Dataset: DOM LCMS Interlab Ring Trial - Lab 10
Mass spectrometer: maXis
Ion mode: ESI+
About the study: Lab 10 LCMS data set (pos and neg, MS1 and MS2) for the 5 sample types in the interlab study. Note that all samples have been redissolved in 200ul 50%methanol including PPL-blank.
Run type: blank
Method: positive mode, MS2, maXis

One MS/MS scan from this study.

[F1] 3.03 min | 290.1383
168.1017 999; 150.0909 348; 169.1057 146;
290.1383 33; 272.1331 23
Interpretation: Ion formula C16H20NO4+; adduct and structure open. (p = 1.00).
Peak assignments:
- 290.1383 = precursor
- 168.1017 = C9H14NO2+
- 150.0909 = C9H12NO+
Possible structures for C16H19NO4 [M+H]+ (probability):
- Benzoylecgonine, CN1C2CCC1C(C(=O)O)C(OC(=O)c1ccccc1)C2 18%
- Norcocaine, COC(=O)C1C2CCC(CC1OC(=O)c1ccccc1)N2 6%
- none of these 76%
